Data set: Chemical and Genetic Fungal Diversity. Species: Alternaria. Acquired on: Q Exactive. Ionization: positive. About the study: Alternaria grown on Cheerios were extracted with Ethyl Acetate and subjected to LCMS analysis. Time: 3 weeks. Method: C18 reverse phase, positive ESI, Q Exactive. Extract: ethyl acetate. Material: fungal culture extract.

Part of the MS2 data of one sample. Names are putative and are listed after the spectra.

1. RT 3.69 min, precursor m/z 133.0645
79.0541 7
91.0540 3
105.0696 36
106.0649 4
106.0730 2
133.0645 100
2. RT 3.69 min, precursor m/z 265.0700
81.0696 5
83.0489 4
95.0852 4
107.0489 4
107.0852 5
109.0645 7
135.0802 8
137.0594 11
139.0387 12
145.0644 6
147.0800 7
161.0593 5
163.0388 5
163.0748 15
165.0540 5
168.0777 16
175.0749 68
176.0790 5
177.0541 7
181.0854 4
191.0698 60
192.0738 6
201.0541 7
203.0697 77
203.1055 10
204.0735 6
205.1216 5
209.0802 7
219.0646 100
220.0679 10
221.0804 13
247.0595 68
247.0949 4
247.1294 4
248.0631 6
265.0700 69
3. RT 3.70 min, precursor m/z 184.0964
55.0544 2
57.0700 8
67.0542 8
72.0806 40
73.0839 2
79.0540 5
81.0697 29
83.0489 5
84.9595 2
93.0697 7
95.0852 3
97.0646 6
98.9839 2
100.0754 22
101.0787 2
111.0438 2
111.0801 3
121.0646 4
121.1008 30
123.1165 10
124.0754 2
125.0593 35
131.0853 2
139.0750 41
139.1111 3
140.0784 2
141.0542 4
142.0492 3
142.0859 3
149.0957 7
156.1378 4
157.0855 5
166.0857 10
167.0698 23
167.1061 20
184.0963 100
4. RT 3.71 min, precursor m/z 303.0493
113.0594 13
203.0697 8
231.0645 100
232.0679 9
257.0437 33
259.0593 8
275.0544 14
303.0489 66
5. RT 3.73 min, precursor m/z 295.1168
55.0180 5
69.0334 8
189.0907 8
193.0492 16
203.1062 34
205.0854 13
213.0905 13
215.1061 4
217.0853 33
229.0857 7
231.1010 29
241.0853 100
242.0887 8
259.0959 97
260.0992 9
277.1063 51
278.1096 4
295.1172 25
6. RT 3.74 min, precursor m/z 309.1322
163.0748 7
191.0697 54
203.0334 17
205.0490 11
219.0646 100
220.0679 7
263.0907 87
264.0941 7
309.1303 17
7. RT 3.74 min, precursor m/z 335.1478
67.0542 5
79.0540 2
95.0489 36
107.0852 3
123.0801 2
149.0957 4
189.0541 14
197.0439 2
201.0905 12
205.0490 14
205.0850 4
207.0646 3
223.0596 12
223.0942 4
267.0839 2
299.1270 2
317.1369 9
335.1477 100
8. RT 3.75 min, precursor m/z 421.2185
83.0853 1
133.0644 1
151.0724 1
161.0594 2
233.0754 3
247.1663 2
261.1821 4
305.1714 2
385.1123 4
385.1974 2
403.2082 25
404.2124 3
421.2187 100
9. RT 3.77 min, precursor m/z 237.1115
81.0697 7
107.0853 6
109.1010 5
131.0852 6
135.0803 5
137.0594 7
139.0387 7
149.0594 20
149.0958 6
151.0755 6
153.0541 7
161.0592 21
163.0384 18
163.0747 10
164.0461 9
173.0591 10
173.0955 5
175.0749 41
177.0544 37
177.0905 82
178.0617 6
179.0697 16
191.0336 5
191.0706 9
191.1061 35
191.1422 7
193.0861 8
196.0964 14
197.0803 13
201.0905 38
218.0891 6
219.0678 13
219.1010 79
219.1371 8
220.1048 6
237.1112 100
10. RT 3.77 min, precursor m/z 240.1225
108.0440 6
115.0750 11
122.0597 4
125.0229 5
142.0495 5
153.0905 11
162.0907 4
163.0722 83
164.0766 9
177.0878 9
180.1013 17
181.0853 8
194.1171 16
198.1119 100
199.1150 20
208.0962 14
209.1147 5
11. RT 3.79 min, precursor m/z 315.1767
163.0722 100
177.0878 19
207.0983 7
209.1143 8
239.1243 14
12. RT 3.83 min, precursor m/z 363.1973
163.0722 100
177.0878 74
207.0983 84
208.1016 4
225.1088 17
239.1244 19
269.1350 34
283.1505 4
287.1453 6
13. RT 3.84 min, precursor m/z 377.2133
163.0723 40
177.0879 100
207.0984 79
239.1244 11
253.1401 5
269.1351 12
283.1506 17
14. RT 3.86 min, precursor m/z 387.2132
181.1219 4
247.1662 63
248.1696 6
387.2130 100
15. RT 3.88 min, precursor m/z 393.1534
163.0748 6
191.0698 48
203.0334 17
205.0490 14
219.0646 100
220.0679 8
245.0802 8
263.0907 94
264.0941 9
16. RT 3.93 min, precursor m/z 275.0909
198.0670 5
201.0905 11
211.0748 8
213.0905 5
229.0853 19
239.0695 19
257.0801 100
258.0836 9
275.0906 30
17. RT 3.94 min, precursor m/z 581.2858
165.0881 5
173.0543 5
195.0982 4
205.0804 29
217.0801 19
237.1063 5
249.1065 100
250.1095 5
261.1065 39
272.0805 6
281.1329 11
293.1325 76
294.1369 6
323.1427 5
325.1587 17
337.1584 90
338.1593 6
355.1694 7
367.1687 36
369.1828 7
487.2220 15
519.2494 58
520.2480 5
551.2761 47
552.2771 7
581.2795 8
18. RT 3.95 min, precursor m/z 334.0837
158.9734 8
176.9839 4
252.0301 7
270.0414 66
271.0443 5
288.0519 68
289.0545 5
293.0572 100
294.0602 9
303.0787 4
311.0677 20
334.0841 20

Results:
1 (133.0645): Ion formula C9H9O+; adduct and structure open.
Peak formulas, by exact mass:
  133.0645 = C9H9O+ (precursor)
  105.0696 = C8H9+ loss of CO
  91.0540 = C7H7+ loss of C2H2O
  79.0541 = C6H7+ loss of C3H2O
2 (265.0700): Ion formula C13H13O6+; adduct and structure open.
Peak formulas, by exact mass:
  265.0700 = C13H13O6+ (precursor)
  247.0595 = C13H11O5+ loss of H2O
  221.0804 = C12H13O4+ loss of CO2
  219.0646 = C12H11O4+ loss of CH2O2
  209.0802 = C11H13O4+ loss of C2O2
  203.0697 = C12H11O3+ loss of CH2O3
  201.0541 = C12H9O3+ loss of CH2O2 + H2O
  191.0698 = C11H11O3+ loss of C2H2O3
  181.0854 = C10H13O3+ loss of C3O3
  177.0541 = C10H9O3+ loss of C3H4O3
  175.0749 = C11H11O2+ loss of C2H2O4
  165.0540 = C9H9O3+
  163.0748 = C10H11O2+
  163.0388 = C9H7O3+
  161.0593 = C10H9O2+
  147.0800 = C10H11O+
  145.0644 = C10H9O+
  139.0387 = C7H7O3+
  137.0594 = C8H9O2+
  135.0802 = C9H11O+
  109.0645 = C7H9O+
  107.0489 = C7H7O+
  83.0489 = C5H7O+
  81.0696 = C6H9+
3 (184.0964): C9H14NO3+; most likely C9H13NO3 as [M+H]+. No structure assigned.
Structure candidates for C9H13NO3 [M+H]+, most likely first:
  0.25 3-Aipta, CC(=O)C1=C(O)C(C(C)C)NC1=O
  0.09 5-ethyl-3-(1-hydroxyethylidene)piperidine-2,4-dione, CCC1CNC(=O)C(=C(C)O)C1=O
  0.66 not listed
Peak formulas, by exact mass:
  184.0963 = C9H14NO3+ (precursor)
  167.0698 = C9H11O3+ loss of NH3
  166.0857 = C9H12NO2+ loss of H2O
  157.0855 = C8H13O3+ loss of HCN
  142.0859 = C7H12NO2+ loss of C2H2O
  142.0492 = C6H8NO3+ loss of C3H6
  141.0542 = C7H9O3+ loss of C2H5N
  139.0750 = C8H11O2+ loss of CH3NO
  125.0593 = C7H9O2+ loss of C2H5NO
  124.0754 = C7H10NO+ loss of C2H4O2
  121.0646 = C8H9O+ loss of CH5NO2
  111.0801 = C7H11O+ loss of C2H3NO2
  111.0438 = C6H7O2+ loss of C3H7NO
  100.0754 = C5H10NO+ loss of C4H4O2
  97.0646 = C6H9O+ loss of C3H5NO2
  95.0852 = C7H11+ loss of C2H3NO3
  93.0697 = C7H9+ loss of C2H5NO3
  83.0489 = C5H7O+
  81.0697 = C6H9+
  79.0540 = C6H7+
  72.0806 = C4H10N+
  67.0542 = C5H7+
  57.0700 = C4H9+
  55.0544 = C4H7+
4 (303.0493): Ion formula C15H11O7+; adduct and structure open.
Peak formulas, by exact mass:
  303.0489 = C15H11O7+ (precursor)
  275.0544 = C14H11O6+ loss of CO
  259.0593 = C14H11O5+ loss of CO2
  257.0437 = C14H9O5+ loss of CH2O2
  231.0645 = C13H11O4+ loss of C2O3
  203.0697 = C12H11O3+ loss of C3O4
5 (295.1168): Ion formula C15H19O6+; adduct and structure open.
Peak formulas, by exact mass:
  295.1172 = C15H19O6+ (precursor)
  277.1063 = C15H17O5+ loss of H2O
  259.0959 = C15H15O4+ loss of 2 H2O
  241.0853 = C15H13O3+ loss of 3 H2O
  231.1010 = C14H15O3+ loss of CH2O2 + H2O
  229.0857 = C14H13O3+ loss of CH6O3
  217.0853 = C13H13O3+ loss of C2H6O3
  215.1061 = C14H15O2+ loss of CH4O4
  213.0905 = C14H13O2+ loss of CH6O4
  205.0854 = C12H13O3+ loss of C3H6O3
  203.1062 = C13H15O2+ loss of C2H4O4
  193.0492 = C10H9O4+
  189.0907 = C12H13O2+
  69.0334 = C4H5O+
  55.0180 = C3H3O+
6 (309.1322): C16H21O6+; most likely C16H20O6 as [M+H]+. No structure assigned.
Peak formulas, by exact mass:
  309.1303 = C16H21O6+ (precursor)
  263.0907 = C14H15O5+ loss of C2H6O
  219.0646 = C12H11O4+ loss of C4H10O2
  205.0490 = C11H9O4+
  191.0697 = C11H11O3+
  163.0748 = C10H11O2+
7 (335.1478): C18H23O6+; most likely C18H22O6 as [M+H]+. No structure assigned.
Peak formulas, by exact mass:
  335.1477 = C18H23O6+ (precursor)
  317.1369 = C18H21O5+ loss of H2O
  299.1270 = C18H19O4+ loss of 2 H2O
  223.0596 = C11H11O5+
  207.0646 = C11H11O4+
  205.0850 = C12H13O3+
  205.0490 = C11H9O4+
  201.0905 = C13H13O2+
  197.0439 = C9H9O5+
  189.0541 = C11H9O3+
  149.0957 = C10H13O+
  123.0801 = C8H11O+
  107.0852 = C8H11+
  95.0489 = C6H7O+
  79.0540 = C6H7+
  67.0542 = C5H7+
8 (421.2185): C21H34NaO7+; most likely C21H34O7 as [M+Na]+. No structure assigned.
Peak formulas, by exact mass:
  421.2187 = C21H34NaO7+ (precursor)
  403.2082 = C21H32NaO6+ loss of H2O
  305.1714 = C16H26NaO4+
  261.1821 = C15H26NaO2+
  247.1663 = C14H24NaO2+
  161.0594 = C10H9O2+
  151.0724 = C7H12NaO2+
  133.0644 = C9H9O+
  83.0853 = C6H11+
9 (237.1115): C13H17O4+; most likely C13H16O4 as [M+H]+. No structure assigned.
Peak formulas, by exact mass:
  237.1112 = C13H17O4+ (precursor)
  219.1010 = C13H15O3+ loss of H2O
  201.0905 = C13H13O2+ loss of 2 H2O
  197.0803 = C10H13O4+ loss of C3H4
  193.0861 = C11H13O3+ loss of C2H4O
  191.1061 = C12H15O2+ loss of CH2O2
  191.0706 = C11H11O3+ loss of C2H6O
  179.0697 = C10H11O3+ loss of C3H6O
  177.0905 = C11H13O2+ loss of C2H4O2
  177.0544 = C10H9O3+ loss of C3H8O
  175.0749 = C11H11O2+ loss of C2H6O2
  173.0955 = C12H13O+ loss of CH2O2 + H2O
  173.0591 = C11H9O2+ loss of C2H8O2
  164.0461 = C9H8O3+•
  163.0747 = C10H11O2+ loss of C3H6O2
  163.0384 = C9H7O3+ loss of C4H10O
  161.0592 = C10H9O2+ loss of C3H8O2
  153.0541 = C8H9O3+ loss of C5H8O
  151.0755 = C9H11O2+ loss of C4H6O2
  149.0958 = C10H13O+ loss of C3H4O3
  149.0594 = C9H9O2+ loss of C4H8O2
  139.0387 = C7H7O3+ loss of C6H10O
  137.0594 = C8H9O2+
  135.0803 = C9H11O+
  131.0852 = C10H11+
  109.1010 = C8H13+
  107.0853 = C8H11+
  81.0697 = C6H9+
10 (240.1225): C12H18NO4+; most likely C12H17NO4 as [M+H]+. No structure assigned.
Peak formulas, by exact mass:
  208.0962 = C11H14NO3+ loss of CH4O
  198.1119 = C10H16NO3+ loss of C2H2O
  194.1171 = C11H16NO2+ loss of CH2O2
  181.0853 = C10H13O3+ loss of C2H5NO
  180.1013 = C10H14NO2+ loss of C2H4O2
  162.0907 = C10H12NO+ loss of C2H6O3
  153.0905 = C9H13O2+ loss of C3H5NO2
  142.0495 = C6H8NO3+ loss of C6H10O
  125.0229 = C6H5O3+
  122.0597 = C7H8NO+
  115.0750 = C6H11O2+
  108.0440 = C6H6NO+
11 (315.1767): Ion formula C12H23N6O4+; adduct and structure open. Another ion of the same compound would help confirm this.
Peak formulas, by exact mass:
  239.1243 = C9H15N6O2+ loss of C3H8O2
  209.1143 = C8H13N6O+
  163.0722 = C6H7N6+
12 (363.1973): C13H27N6O6+; most likely C13H26N6O6 as [M+H]+. No structure assigned.
Structure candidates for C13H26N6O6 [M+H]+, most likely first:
  0.46 COCN(CO)c1nc(N(CO)COC)nc(N(COC)COC)n1
  0.23 COCN(COC)c1nc(N(CO)CO)nc(N(COC)COC)n1
  0.31 not listed
Peak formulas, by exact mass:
  287.1453 = C10H19N6O4+ loss of C3H8O2
  283.1505 = C11H19N6O3+ loss of C2H8O3
  269.1350 = C10H17N6O3+ loss of C3H10O3
  177.0878 = C7H9N6+
  163.0722 = C6H7N6+
13 (377.2133): C14H28N6O6, [M+H]+, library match (level 2). SMILES COCN(CO)c1nc(N(COC)COC)nc(N(COC)COC)n1.
Peak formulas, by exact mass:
  283.1506 = C11H19N6O3+ loss of C3H10O3
  207.0984 = C8H11N6O+
  177.0879 = C7H9N6+
  163.0723 = C6H7N6+
14 (387.2132): C21H32NaO5+; most likely C21H32O5 as [M+Na]+. No structure assigned.
Structure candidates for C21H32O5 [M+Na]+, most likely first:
  0.22 Talarolutin B, CC1CC(=O)C2=C(O1)OC1(C)CCC3C(C)(C)C(O)CC(O)C3(C)C1C2
  0.11 Tricycloalternarene 6a, CC(CCC(O)C(C)(C)O)C1=CCC2(C)OC3=C(CC12)C(=O)CCC3O
  0.11 Tricycloalternarene E, CC(CO)CCCC(C)C1=CCC2(C)OC3=C(CC12O)C(=O)C(O)CC3
  0.08 Tricycloalternarene 6b, CC(CCC(O)C(C)(C)O)C1=CCC2(C)OC3=C(CC12)C(=O)C(O)CC3
  0.48 not listed
Peak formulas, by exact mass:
  387.2130 = C21H32NaO5+ (precursor)
  247.1662 = C14H24NaO2+
  181.1219 = C11H17O2+
15 (393.1534): C20H25O8+; most likely C20H24O8 as [M+H]+. No structure assigned.
Peak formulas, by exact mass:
  263.0907 = C14H15O5+
  245.0802 = C14H13O4+
  219.0646 = C12H11O4+
  205.0490 = C11H9O4+
  203.0334 = C11H7O4+
  191.0698 = C11H11O3+
  163.0748 = C10H11O2+
16 (275.0909): C15H15O5+; most likely C15H14O5 as [M+H]+. No structure assigned.
Structure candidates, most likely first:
  0.06 Altenuene, COc1cc(O)c2c(c1)C1=CC(O)C(O)CC1(C)OC2=O as [M+H-H2O]+
  0.05 (R)Semivioxanthin, COc1cc(O)c2c(O)c3c(cc2c1)CC(C)OC3=O as [M+H]+
  0.03 COc1cc(O)c2c(c1)C1=CC(=O)CCC1(C)OC2=O as [M+H]+ (in silico)
  0.86 not listed
Peak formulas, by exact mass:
  275.0906 = C15H15O5+ (precursor)
  257.0801 = C15H13O4+ loss of H2O
  239.0695 = C15H11O3+ loss of 2 H2O
  229.0853 = C14H13O3+ loss of CH2O2
  213.0905 = C14H13O2+ loss of CH2O3
  211.0748 = C14H11O2+ loss of CH2O2 + H2O
  201.0905 = C13H13O2+ loss of C2H2O3
17 (581.2858): Unknown.
18 (334.0837): No confident match or formula.
